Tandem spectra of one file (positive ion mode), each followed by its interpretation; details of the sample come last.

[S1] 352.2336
intense (above 30% of base peak): 74.0965, 97.0651 [C6H9O+], 99.0444 [C5H7O2+], 101.0601 [C5H9O2+], 113.0600 [C6H9O2+], 123.0805 [C8H11O+]
moderate (10-30%): 71.0491 [C4H7O+], 73.0648 [C4H9O+], 89.0601 [C4H9O2+], 95.0859 [C7H11+], 111.0807 [C7H11O+], 125.0597 [C7H9O2+], 130.1591, 139.0753 [C8H11O2+], 153.0910 [C9H13O2+], 191.0644, 289.1799, 299.1643, 317.1381, 317.1757, 335.1480, 335.1861
Assignment: Ion formula C16H34NO7+; adduct and structure open. Eluted at 5.7 min.

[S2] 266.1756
intense (above 30% of base peak): 62.0602 [C2H8NO+], 205.1224 [C13H17O2+ loss of C2H7NO], 266.1747 [precursor]
faint (below 10%): 143.1068, 189.0908, 248.1349
Assignment: Ion formula C15H24NO3+; adduct and structure open. Eluted at 5.0 min.

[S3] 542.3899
intense (above 30% of base peak): 101.0601 [C5H9O2+]
moderate (10-30%): 74.0965, 130.1591
faint (below 10%): 59.0494 [C3H7O+], 97.0650, 99.0442, 117.0912, 123.0805 [C8H11O+], 159.1017
Assignment: Ion formula C26H56NO10+; adduct and structure open. Class: Carboxylic acids and derivatives. Eluted at 6.8 min.

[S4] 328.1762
intense (above 30% of base peak): 74.0964, 111.0443 [C6H7O2+], 123.0805 [C8H11O+], 233.1174 [C14H17O3+ loss of C2H9NO3], 251.1280 [C14H19O4+ loss of C2H7NO2], 293.1387 [C16H21O5+ loss of H2O + NH3], 311.1486 [C16H23O6+ loss of NH3]
moderate (10-30%): 97.0651 [C6H9O+], 109.0651 [C7H9O+], 113.0599 [C6H9O2+], 125.0596 [C7H9O2+], 165.0910 [C10H13O2+], 187.1119 [C13H15O+], 205.1225 [C13H17O2+], 247.1328 [C15H19O3+ loss of CH7NO3], 265.1435 [C15H21O4+ loss of CH5NO2], 275.1288 [C16H19O4+ loss of 2 H2O + NH3], 275.1599, 293.1744
faint (below 10%): 121.1013 [C9H13+], 183.1014 [C10H15O3+], 328.1754 [precursor]
Assignment: Ion formula C16H26NO6+; adduct and structure open. Eluted at 4.9 min.

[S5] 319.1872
intense (above 30% of base peak): 55.0545 [C4H7+], 56.0498 [C3H6N+], 72.0808 [C4H10N+], 83.0493 [C5H7O+], 84.0446 [C4H6NO+], 86.0602 [C4H8NO+], 122.1091, 123.1169 [C9H15+], 125.0962 [C8H13O+], 170.1175 [C9H16NO2+]
moderate (10-30%): 56.0623, 58.0654 [C3H8N+], 73.0842, 83.0856 [C6H11+], 107.0859 [C8H11+], 115.0392 [C5H7O3+], 140.1194
faint (below 10%): 81.0700 [C6H9+], 85.0650 [C5H9O+], 97.1015 [C7H13+], 112.0886, 139.1116 [C9H15O+]
Assignment: Formula only (level 4): C14H26N2O6, [M+H]+. Eluted at 7.0 min.

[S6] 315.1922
intense (above 30% of base peak): 298.1654 [C15H24NO5+ loss of NH3]
moderate (10-30%): 151.1118 [C10H15O+], 165.0911 [C10H13O2+], 193.1222 [C12H17O2+], 240.1233 [C12H18NO4+ loss of C3H9NO]
faint (below 10%): 93.0702, 107.0858, 109.0651, 121.0649, 121.1013, 123.0804, 137.0598 [C8H9O2+], 137.0960, 147.1168 [C11H15+], 149.1324, 166.0989, 175.1117 [C12H15O+], 205.1223, 223.1329 [C13H19O3+ loss of C2H8N2O2], 233.1540, 251.1641, 315.1957
Assignment: Ion C15H27N2O5+, likely [M+NH4]+ of C15H23NO5; structure open. Eluted at 6.4 min.

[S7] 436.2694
intense (above 30% of base peak): 89.0599, 105.0702 [C8H9+], 121.0649 [C8H9O+], 133.0859, 165.0910 [C10H13O2+], 315.1805 [C16H27O6+]
moderate (10-30%): 74.0965, 99.0443 [C5H7O2+], 147.0805 [C10H11O+], 209.1172 [C12H17O3+], 419.2427 [C24H35O6+ loss of NH3]
faint (below 10%): 87.0442 [C4H7O2+], 93.0700, 97.0650 [C6H9O+], 113.0602, 119.0492, 123.0803, 130.1591, 149.0960, 177.1119, 269.1537, 271.1534
Assignment: Ion formula C24H38NO6+; adduct and structure open. Eluted at 7.0 min.

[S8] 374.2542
intense (above 30% of base peak): 74.0965, 97.0651 [C6H9O+]
moderate (10-30%): 95.0858 [C7H11+], 99.0444 [C5H7O2+], 123.0806 [C8H11O+]
faint (below 10%): 81.0699, 85.0649 [C5H9O+], 93.0701 [C7H9+], 99.0808 [C6H11O+], 101.0601 [C5H9O2+], 107.0859 [C8H11+], 109.0651 [C7H9O+], 109.1014 [C8H13+], 111.0444 [C6H7O2+], 111.0807 [C7H11O+], 113.0599 [C6H9O2+], 115.0756 [C6H11O2+], 121.1013 [C9H13+], 137.0960 [C9H13O+], 141.0909 [C8H13O2+], 155.1066, 169.0859 [C9H13O3+]
Assignment: Ion formula C19H36NO6+; adduct and structure open. Eluted at 6.1 min.

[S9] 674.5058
intense (above 30% of base peak): 59.0493 [C3H7O+], 117.0912 [C6H13O2+]
moderate (10-30%): 175.1328 [C9H19O3+]
faint (below 10%): 57.0337 [C3H5O+], 99.0807, 115.0756 [C6H11O2+], 130.1591, 233.1749 [C12H25O4+], 291.2166
Assignment: PPG (11), CC(O)COC(C)COC(C)COC(C)COC(C)COC(C)COC(C)COC(C)COC(C)COC(C)COC(C)CO; C33H68O12, [M+NH4]+. No standard was run. Class: Organooxygen compounds. Eluted at 6.9 min.
Structure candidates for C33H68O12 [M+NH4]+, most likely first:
PPG (11), CC(O)COC(C)COC(C)COC(C)COC(C)COC(C)COC(C)COC(C)COC(C)COC(C)COC(C)CO 0.94
something else 0.06

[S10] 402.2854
intense (above 30% of base peak): 74.0965 [C4H12N+]
moderate (10-30%): 97.0651 [C6H9O+], 123.0805 [C8H11O+]
faint (below 10%): 95.0858 [C7H11+], 99.0443 [C5H7O2+], 101.0600, 107.0859 [C8H11+], 109.0649, 109.1014, 111.0442, 111.0807, 113.0599 [C6H9O2+], 121.1013, 125.0600, 130.1590, 137.0959, 139.0753, 286.2015 [C15H28NO4+], 327.1806, 367.2109, 402.2860 [precursor]
Assignment: Ion formula C21H40NO6+; adduct and structure open. Eluted at 6.1 min.

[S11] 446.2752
intense (above 30% of base peak): 74.0965, 97.0651 [C6H9O+], 99.0444 [C5H7O2+], 113.0599 [C6H9O2+], 123.0805 [C8H11O+], 130.1590
moderate (10-30%): 87.0443 [C4H7O2+], 95.0858 [C7H11+], 101.0601 [C5H9O2+], 109.0651 [C7H9O+], 109.1014 [C8H13+], 111.0443 [C6H7O2+], 111.0807 [C7H11O+], 115.0756 [C6H11O2+], 121.1011 [C9H13+], 125.0598 [C7H9O2+], 127.0753 [C7H11O2+], 137.0959 [C9H13O+], 153.0910 [C9H13O2+], 157.0859 [C8H13O3+], 169.0860 [C9H13O3+], 183.1010 [C10H15O3+]
Assignment: Ion formula C22H40NO8+; adduct and structure open. Eluted at 5.6 min.

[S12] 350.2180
intense (above 30% of base peak): 113.0599 [C6H9O2+]
moderate (10-30%): 69.0699 [C5H9+], 97.0651 [C6H9O+], 99.0443 [C5H7O2+], 101.0601 [C5H9O2+], 111.0807 [C7H11O+]
faint (below 10%): 55.0545 [C4H7+], 57.0338 [C3H5O+], 59.0493 [C3H7O+], 67.0543 [C5H7+], 71.0492 [C4H7O+], 73.0648, 74.0965, 79.0543 [C6H7+], 81.0700, 93.0701, 95.0494 [C6H7O+], 109.0651, 115.0754, 123.0804, 315.1598, 333.1697
Assignment: Ion C16H32NO7+, likely [M+NH4]+ of C16H28O7; structure open. Eluted at 5.1 min.

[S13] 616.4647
intense (above 30% of base peak): 59.0494 [C3H7O+], 117.0913 [C6H13O2+], 130.1591
moderate (10-30%): 57.0337 [C3H5O+], 74.0965, 115.0756 [C6H11O2+], 175.1329 [C9H19O3+]
faint (below 10%): 87.0443, 89.0598, 97.0652 [C6H9O+], 99.0445 [C5H7O2+], 99.0807, 101.0601, 109.0651, 111.0806 [C7H11O+], 113.0600, 123.0808 [C8H11O+], 125.0600, 139.0755, 169.0862, 233.1752 [C12H25O4+], 291.2169
Assignment: Ion formula C30H66NO11+; adduct and structure open. Class: Organooxygen compounds. Eluted at 6.7 min.

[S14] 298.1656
intense (above 30% of base peak): 165.0911 [C10H13O2+], 193.1223 [C12H17O2+], 240.1232 [C12H18NO4+ loss of C3H6O], 298.1653 [precursor]
moderate (10-30%): 121.1014 [C9H13+], 137.0597 [C8H9O2+], 147.1170 [C11H15+], 151.1119 [C10H15O+], 166.0988 [C10H14O2+•], 175.1117 [C12H15O+], 223.1331 [C13H19O3+ loss of C2H5NO2]
faint (below 10%): 93.0702 [C7H9+], 107.0859 [C8H11+], 110.0365 [C6H6O2+•], 113.0964 [C7H13O+], 121.0650 [C8H9O+], 137.0960 [C9H13O+], 139.0753 [C8H11O2+], 149.1325 [C11H17+], 151.0757 [C9H11O2+], 194.1300 [C12H18O2+•], 251.1644
Assignment: Ion formula C15H24NO5+; adduct and structure open. Eluted at 6.3 min.

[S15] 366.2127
intense (above 30% of base peak): 55.0545 [C4H7+], 57.0337 [C3H5O+], 69.0335 [C4H5O+], 74.0964, 83.0492 [C5H7O+], 85.0649 [C5H9O+], 95.0858 [C7H11+], 97.0651 [C6H9O+], 99.0443 [C5H7O2+], 101.0600 [C5H9O2+], 111.0807 [C7H11O+], 113.0599 [C6H9O2+]
moderate (10-30%): 59.0494 [C3H7O+], 67.0543 [C5H7+], 71.0492 [C4H7O+], 73.0648 [C4H9O+], 75.0441 [C3H7O2+], 85.0284 [C4H5O2+], 93.0700 [C7H9+], 95.0494 [C6H7O+], 123.0804 [C8H11O+], 331.1911
Assignment: Ion formula C16H32NO8+; adduct and structure open. Eluted at 5.6 min.

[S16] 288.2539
intense (above 30% of base peak): 88.0759 [C4H10NO+], 106.0866 [C4H12NO2+]
moderate (10-30%): 227.2007 [C14H27O2+ loss of C2H7NO], 288.2531 [precursor]
faint (below 10%): 57.0702 [C4H9+], 70.0652 [C4H8N+], 95.0857 [C7H11+], 119.0857, 270.2419 [C16H32NO2+ loss of H2O]
Assignment: Level 2: Lauryl diethanolamide | C16H33NO3 | [M+H]+ | CCCCCCCCCCCC(=O)N(CCO)CCO Branching and double-bond position are not determined by this spectrum. Eluted at 7.0 min.

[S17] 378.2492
intense (above 30% of base peak): 97.0651 [C6H9O+], 99.0444 [C5H7O2+], 111.0807 [C7H11O+], 113.0599 [C6H9O2+]
moderate (10-30%): 55.0545 [C4H7+], 57.0337 [C3H5O+], 59.0493 [C3H7O+], 69.0335 [C4H5O+], 71.0492 [C4H7O+], 73.0649 [C4H9O+], 74.0965, 85.0649 [C5H9O+], 95.0859 [C7H11+], 101.0601 [C5H9O2+], 115.0756 [C6H11O2+], 123.0806 [C8H11O+], 157.0860 [C8H13O3+], 217.0630, 267.1593 [C15H23O4+]
faint (below 10%): 69.0699 [C5H9+], 83.0492 [C5H7O+], 93.0701 [C7H9+]
Assignment: Ion C18H36NO7+, likely [M+NH4]+ of C18H32O7; structure open. Eluted at 5.7 min.

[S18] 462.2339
intense (above 30% of base peak): 74.0965, 97.0651 [C6H9O+], 99.0444 [C5H7O2+], 101.0602 [C5H9O2+], 113.0600 [C6H9O2+], 115.0756 [C6H11O2+], 123.0806 [C8H11O+], 130.1591
moderate (10-30%): 57.0338 [C3H5O+], 85.0649 [C5H9O+], 95.0858 [C7H11+], 109.0652 [C7H9O+], 111.0444 [C6H7O2+], 111.0808 [C7H11O+], 125.0599 [C7H9O2+], 127.0753 [C7H11O2+], 137.0962 [C9H13O+], 139.0751 [C8H11O2+], 141.0908 [C8H13O2+], 157.0863 [C8H13O3+], 165.0910 [C10H13O2+], 169.0859 [C9H13O3+]
Assignment: Ion formula C21H36NO10+; adduct and structure open. Eluted at 5.4 min.

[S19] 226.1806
intense (above 30% of base peak): 180.1745 [C12H22N+ loss of CH2O2], 226.1803 [precursor]
moderate (10-30%): 81.0700 [C6H9+], 83.0856 [C6H11+], 95.0858 [C7H11+], 97.1015 [C7H13+], 107.0858 [C8H11+], 121.1013 [C9H13+], 161.9695, 163.1481 [C12H19+ loss of CH5NO2], 181.1585 [C12H21O+ loss of CH3NO], 198.1851 [C12H24NO+ loss of CO]
faint (below 10%): 55.0545 [C4H7+], 57.0701 [C4H9+], 67.0543 [C5H7+], 69.0699 [C5H9+], 93.0702 [C7H9+], 97.0651 [C6H9O+], 111.0806 [C7H11O+], 117.9799, 124.1122 [C8H14N+], 173.1325 [C13H17+ loss of 2 H2O + NH3]
Assignment: Ion formula C13H24NO2+; adduct and structure open. Eluted at 5.2 min.

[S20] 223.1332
intense (above 30% of base peak): 113.0600 [C6H9O2+], 177.1274 [C12H17O+ loss of CH2O2], 205.1224 [C13H17O2+ loss of H2O], 223.1332 [precursor]
moderate (10-30%): 93.0701 [C7H9+], 107.0859 [C8H11+], 109.0651 [C7H9O+], 111.0807 [C7H11O+], 119.0857 [C9H11+], 121.1014 [C9H13+], 123.0806 [C8H11O+], 135.0805 [C9H11O+ loss of C4H8O2], 135.1168 [C10H15+ loss of C3H4O3], 149.0962 [C10H13O+ loss of C3H6O2], 159.1169 [C12H15+ loss of CH2O2 + H2O], 163.0753 [C10H11O2+ loss of C3H8O], 163.1118 [C11H15O+ loss of C2H4O2], 165.0910 [C10H13O2+ loss of C3H6O], 181.1219 [C11H17O2+ loss of C2H2O]
faint (below 10%): 111.0444 [C6H7O2+], 158.9725, 177.0916 [C11H13O2+ loss of C2H6O]
Assignment: Ion formula C13H19O3+; adduct and structure open. Eluted at 4.9 min.

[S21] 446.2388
intense (above 30% of base peak): 74.0965, 97.0651 [C6H9O+], 99.0444 [C5H7O2+], 109.0651 [C7H9O+], 113.0600 [C6H9O2+], 115.0756 [C6H11O2+], 123.0806 [C8H11O+], 169.0860 [C9H13O3+]
moderate (10-30%): 81.0701 [C6H9+], 95.0858 [C7H11+], 101.0601 [C5H9O2+], 111.0444 [C6H7O2+], 111.0807 [C7H11O+], 121.1012 [C9H13+], 125.0598 [C7H9O2+], 127.0754 [C7H11O2+], 130.1590, 137.0961 [C9H13O+], 139.0753 [C8H11O2+], 143.0704 [C7H11O3+], 157.0861 [C8H13O3+], 183.1018 [C10H15O3+]
Assignment: Ion formula C21H36NO9+; adduct and structure open. Eluted at 5.6 min.

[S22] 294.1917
intense (above 30% of base peak): 97.0651 [C6H9O+], 101.0601 [C5H9O2+], 171.1379 [C10H19O2+], 277.1435
moderate (10-30%): 55.0545 [C4H7+], 59.0494 [C3H7O+], 99.0444 [C5H7O2+], 111.0443 [C6H7O2+], 123.0805 [C8H11O+], 140.0375, 171.0569, 175.1119 [C12H15O+], 181.0858 [C10H13O3+], 259.1333
faint (below 10%): 69.0699 [C5H9+], 71.0491 [C4H7O+], 73.0649 [C4H9O+], 115.0755 [C6H11O2+], 217.0636, 259.1696, 276.1317, 276.1657
Assignment: Ion formula C13H28NO6+; adduct and structure open. Another ion of the same compound would help confirm this. Eluted at 5.0 min.

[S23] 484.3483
intense (above 30% of base peak): 101.0601 [C5H9O2+]
moderate (10-30%): 74.0965, 130.1591
faint (below 10%): 59.0494 [C3H7O+], 117.0914, 159.1020
Assignment: Ion C23H50NO9+, likely [M+NH4]+ of C23H46O9; structure open. Eluted at 6.4 min.
Structure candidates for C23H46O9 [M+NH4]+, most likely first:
CC(=O)OC(C)COC(C)COC(C)COC(C)COC(C)COC(C)COC(C)CO (in silico) 0.10
CC(=O)OCC(C)OCC(C)OCC(C)OCC(C)OCC(C)OCC(C)OCC(C)O (in silico) 0.09
something else 0.81

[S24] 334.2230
intense (above 30% of base peak): 101.0600 [C5H9O2+], 113.0599 [C6H9O2+], 123.0805 [C8H11O+]
moderate (10-30%): 83.0492 [C5H7O+], 85.0649 [C5H9O+], 95.0858 [C7H11+], 97.0651 [C6H9O+], 99.0443 [C5H7O2+], 99.0807 [C6H11O+], 109.0650 [C7H9O+], 111.0807 [C7H11O+], 115.0755 [C6H11O2+], 127.0754 [C7H11O2+], 139.0752 [C8H11O2+]
faint (below 10%): 57.0337 [C3H5O+], 59.0493 [C3H7O+], 69.0335 [C4H5O+], 85.0285 [C4H5O2+], 107.0858 [C8H11+], 125.0598 [C7H9O2+], 157.0861 [C8H13O3+], 185.1169 [C10H17O3+]
Assignment: Ion C16H32NO6+, likely [M+NH4]+ of C16H28O6; structure open. Eluted at 5.0 min.

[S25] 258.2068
intense (above 30% of base peak): 226.1804 [C13H24NO2+ loss of CH4O]
moderate (10-30%): 163.1481 [C12H19+ loss of C2H9NO3], 180.1746 [C12H22N+ loss of C2H6O3]
faint (below 10%): 67.0543, 69.0699, 81.0700 [C6H9+], 83.0857 [C6H11+], 93.0702, 95.0859 [C7H11+], 97.0651, 97.1015 [C7H13+], 107.0859 [C8H11+], 109.1015, 111.0807, 121.1014 [C9H13+], 173.1325 [C13H17+ loss of CH11NO3], 181.1586 [C12H21O+ loss of C2H7NO2], 198.1851 [C12H24NO+ loss of C2H4O2], 208.1698, 217.1624, 227.1641, 258.2065 [precursor]
Assignment: Ion C14H28NO3+, likely [M+H]+ of C14H27NO3; structure open. Class: Fatty Acyls. Eluted at 6.3 min.
Structure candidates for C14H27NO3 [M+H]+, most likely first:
COC(=O)CCCCCCCCCCCC(N)=O (in silico) 0.09
14-amino-14-oxotetradecanoic acid, NC(=O)CCCCCCCCCCCCC(=O)O (in silico) 0.03
something else 0.88

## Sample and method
Source given for the study: Cyanobacteria
Acquired on: Q Exactive
Preparation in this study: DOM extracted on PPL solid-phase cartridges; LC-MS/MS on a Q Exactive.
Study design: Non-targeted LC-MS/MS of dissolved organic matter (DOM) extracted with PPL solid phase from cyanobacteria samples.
Extract: PPL solid phase extraction
Material: dissolved organic matter PPL extract
Dataset: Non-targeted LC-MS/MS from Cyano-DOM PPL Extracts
